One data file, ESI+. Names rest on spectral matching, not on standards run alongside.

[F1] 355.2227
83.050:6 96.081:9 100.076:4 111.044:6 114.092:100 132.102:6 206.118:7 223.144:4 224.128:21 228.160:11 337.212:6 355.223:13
The ion is C18H31N2O5+. Eluted at 4.2 min.
Peak assignments: 83.050 C5H7O+; 96.081 C6H10N+; 100.076 C5H10NO+; 111.044 C6H7O2+; 114.092 C6H12NO+; 132.102 C6H14NO2+; 206.118 C12H16NO2+ loss of C6H15NO3; 224.128 C12H18NO3+ loss of C6H13NO2; 228.160 C12H22NO3+ loss of C6H9NO2; 355.223 precursor

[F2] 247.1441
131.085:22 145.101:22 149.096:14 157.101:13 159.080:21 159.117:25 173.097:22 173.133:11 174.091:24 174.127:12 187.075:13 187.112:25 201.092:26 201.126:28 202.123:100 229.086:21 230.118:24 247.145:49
The ion is C14H19N2O2+. Eluted at 4.3 min.
Peak assignments: 131.085 C10H11+ loss of C4H8N2O2; 145.101 C11H13+ loss of C3H6N2O2; 149.096 C10H13O+ loss of C4H6N2O; 157.101 C12H13+ loss of C2H6N2O2; 159.080 C11H11O+ loss of C3H8N2O; 159.117 C12H15+ loss of C2H4N2O2; 173.097 C12H13O+ loss of C2H6N2O; 173.133 C13H17+ loss of CH2N2O2; 174.091 C11H12NO+ loss of C3H7NO; 187.075 C12H11O2+ loss of C2H8N2; 187.112 C13H15O+ loss of CH4N2O; 201.092 C13H13O2+ loss of CH6N2; 202.123 C13H16NO+ loss of CH3NO; 230.118 C14H16NO2+ loss of NH3; 247.145 precursor

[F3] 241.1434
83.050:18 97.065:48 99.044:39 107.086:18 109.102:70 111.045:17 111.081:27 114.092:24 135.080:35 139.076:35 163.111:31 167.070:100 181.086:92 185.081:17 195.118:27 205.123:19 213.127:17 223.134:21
Likely formula C13H20O4 ([M+H]+, ion C13H21O4+). Eluted at 4.1 min.
Peak assignments: 83.050 C5H7O+ loss of C8H14O3; 97.065 C6H9O+ loss of C7H12O3; 99.044 C5H7O2+ loss of C8H14O2; 107.086 C8H11+ loss of C5H10O4; 109.102 C8H13+ loss of C5H8O4; 111.045 C6H7O2+ loss of C7H14O2; 111.081 C7H11O+ loss of C6H10O3; 135.080 C9H11O+ loss of C4H10O3; 139.076 C8H11O2+ loss of C5H10O2; 163.111 C11H15O+ loss of C2H6O3; 167.070 C9H11O3+ loss of C4H10O; 181.086 C10H13O3+ loss of C3H8O; 185.081 C9H13O4+ loss of C4H8; 205.123 C13H17O2+ loss of 2 H2O; 223.134 C13H19O3+ loss of H2O

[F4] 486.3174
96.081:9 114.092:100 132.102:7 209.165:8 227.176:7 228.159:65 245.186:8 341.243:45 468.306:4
The ion is C24H44N3O7+. Class: Carboxylic acids and derivatives. Possibly formed in the source. Eluted at 4.3 min.
Peak assignments: 96.081 C6H10N+; 114.092 C6H12NO+; 132.102 C6H14NO2+; 209.165 C12H21N2O+; 227.176 C12H23N2O2+; 228.159 C12H22NO3+; 245.186 C12H25N2O3+

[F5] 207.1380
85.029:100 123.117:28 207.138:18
The ion is C13H19O2+. Eluted at 4.4 min.
Peak assignments: 85.029 C4H5O2+ loss of C9H14; 123.117 C9H15+ loss of C4H4O2; 207.138 precursor

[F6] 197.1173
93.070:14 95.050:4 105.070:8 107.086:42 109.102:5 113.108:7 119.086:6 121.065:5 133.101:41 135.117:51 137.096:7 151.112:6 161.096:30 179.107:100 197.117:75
Loliolide, C11H16O3, [M+H]+, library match (level 2). SMILES CC1(C)CC(O)CC2(C)OC(=O)C=C12. (Benzofurans). Eluted at 4.1 min.
Peak assignments: 93.070 C7H9+ loss of C4H8O3; 95.050 C6H7O+ loss of C5H10O2; 105.070 C8H9+ loss of C3H8O3; 107.086 C8H11+ loss of C3H6O3; 109.102 C8H13+ loss of C3H4O3; 119.086 C9H11+ loss of C2H6O3; 121.065 C8H9O+ loss of C3H8O2; 133.101 C10H13+ loss of CH2O2 + H2O; 135.117 C10H15+ loss of CH2O3; 137.096 C9H13O+ loss of C2H4O2; 151.112 C10H15O+ loss of CH2O2; 161.096 C11H13O+ loss of 2 H2O; 179.107 C11H15O2+ loss of H2O; 197.117 precursor

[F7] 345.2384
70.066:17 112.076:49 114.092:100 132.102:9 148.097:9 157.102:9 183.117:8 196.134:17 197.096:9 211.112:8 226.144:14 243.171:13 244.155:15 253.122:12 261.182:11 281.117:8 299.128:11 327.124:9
Ion formula probably C17H33N2O5+. Eluted at 4.1 min.
Peak assignments: 70.066 C4H8N+; 112.076 C6H10NO+; 114.092 C6H12NO+; 132.102 C6H14NO2+; 148.097 C6H14NO3+ loss of C11H19NO2; 157.102 C12H13+ loss of C5H20N2O5; 183.117 C14H15+ loss of C3H18N2O5; 196.134 C11H18NO2+ loss of C6H15NO3; 226.144 C12H20NO3+ loss of C5H13NO2; 243.171 C12H23N2O3+ loss of C5H10O2; 244.155 C12H22NO4+ loss of C5H11NO; 261.182 C12H25N2O4+ loss of C5H8O

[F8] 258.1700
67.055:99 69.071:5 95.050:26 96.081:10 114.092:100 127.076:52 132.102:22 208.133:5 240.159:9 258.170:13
The ion is C13H24NO4+. Class: Fatty Acyls. Eluted at 4.2 min.
Peak assignments: 67.055 C5H7+ loss of C8H17NO4; 69.071 C5H9+ loss of C8H15NO4; 95.050 C6H7O+ loss of C7H17NO3; 96.081 C6H10N+ loss of C7H14O4; 114.092 C6H12NO+ loss of C7H12O3; 127.076 C7H11O2+ loss of C6H13NO2; 132.102 C6H14NO2+ loss of C7H10O2; 208.133 C12H18NO2+ loss of CH6O2; 240.159 C13H22NO3+ loss of H2O; 258.170 precursor

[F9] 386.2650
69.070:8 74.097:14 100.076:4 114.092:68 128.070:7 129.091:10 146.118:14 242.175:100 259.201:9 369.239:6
Likely formula C19H35N3O5 ([M+H]+, ion C19H36N3O5+). Class: Fatty Acyls. Eluted at 4.2 min.
Peak assignments: 69.070 C5H9+; 74.097 C4H12N+; 100.076 C5H10NO+; 114.092 C6H12NO+; 128.070 C6H10NO2+; 129.091 C7H13O2+; 146.118 C7H16NO2+; 242.175 C13H24NO3+ loss of C6H12N2O2; 369.239 C19H33N2O5+ loss of NH3
Candidates for C19H35N3O5 [M+H]+, with the chance of each: COC(=O)CCCCCNC(=O)CCCCCNC(=O)CCCCC(N)=O (in silico) (11%); not listed (89%)

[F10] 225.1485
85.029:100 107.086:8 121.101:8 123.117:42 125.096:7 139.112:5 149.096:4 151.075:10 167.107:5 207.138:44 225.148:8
The ion is C13H21O3+. Eluted at 4.4 min.
Peak assignments: 85.029 C4H5O2+ loss of C9H16O; 107.086 C8H11+ loss of C5H10O3; 121.101 C9H13+ loss of C4H8O3; 123.117 C9H15+ loss of C4H6O3; 125.096 C8H13O+ loss of C5H8O2; 139.112 C9H15O+ loss of C4H6O2; 149.096 C10H13O+ loss of C3H8O2; 151.075 C9H11O2+ loss of C4H10O; 167.107 C10H15O2+ loss of C3H6O; 207.138 C13H19O2+ loss of H2O; 225.148 precursor

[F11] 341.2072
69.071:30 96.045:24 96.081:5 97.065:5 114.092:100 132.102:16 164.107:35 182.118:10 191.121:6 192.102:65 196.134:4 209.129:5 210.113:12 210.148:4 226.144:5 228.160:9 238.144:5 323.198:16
Likely formula C17H28N2O5 ([M+H]+, ion C17H29N2O5+). Eluted at 4.1 min.
Peak assignments: 69.071 C5H9+; 96.045 C5H6NO+; 96.081 C6H10N+; 97.065 C6H9O+; 114.092 C6H12NO+; 132.102 C6H14NO2+; 164.107 C10H14NO+ loss of C7H15NO4; 182.118 C10H16NO2+ loss of C7H13NO3; 192.102 C11H14NO2+ loss of C6H15NO3; 196.134 C11H18NO2+ loss of C6H11NO3; 209.129 C11H17N2O2+ loss of C6H12O3; 210.113 C11H16NO3+ loss of C6H13NO2; 226.144 C12H20NO3+ loss of C5H9NO2; 228.160 C12H22NO3+ loss of C5H7NO2; 238.144 C13H20NO3+ loss of C4H9NO2; 323.198 C17H27N2O4+ loss of H2O

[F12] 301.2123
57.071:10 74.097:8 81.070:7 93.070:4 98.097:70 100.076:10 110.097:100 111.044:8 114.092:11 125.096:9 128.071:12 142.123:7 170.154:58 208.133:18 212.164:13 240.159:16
Ion formula probably C15H29N2O4+. Eluted at 4.2 min.
Peak assignments: 57.071 C4H9+; 74.097 C4H12N+; 81.070 C6H9+; 93.070 C7H9+; 98.097 C6H12N+; 100.076 C5H10NO+; 110.097 C7H12N+ loss of C8H17NO4; 111.044 C6H7O2+ loss of C9H22N2O2; 114.092 C6H12NO+ loss of C9H17NO3; 125.096 C8H13O+ loss of C7H16N2O3; 128.071 C6H10NO2+ loss of C9H19NO2; 142.123 C8H16NO+ loss of C7H13NO3; 170.154 C10H20NO+ loss of C5H9NO3; 208.133 C12H18NO2+ loss of C3H11NO2; 212.164 C12H22NO2+ loss of C3H7NO2; 240.159 C13H22NO3+ loss of C2H7NO

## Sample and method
Source given for the study: environmental samples
Acquired on: Q Exactive HF
Preparation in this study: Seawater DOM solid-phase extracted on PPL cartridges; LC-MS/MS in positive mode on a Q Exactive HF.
This injection: setting: incubation experiment E2; material: seawater dissolved organic matter; extract: PPL solid-phase extraction; method: LC-MS/MS positive mode, Q Exactive HF
Data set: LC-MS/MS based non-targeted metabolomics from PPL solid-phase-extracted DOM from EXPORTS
Tags: DOM, LC-MS/MS
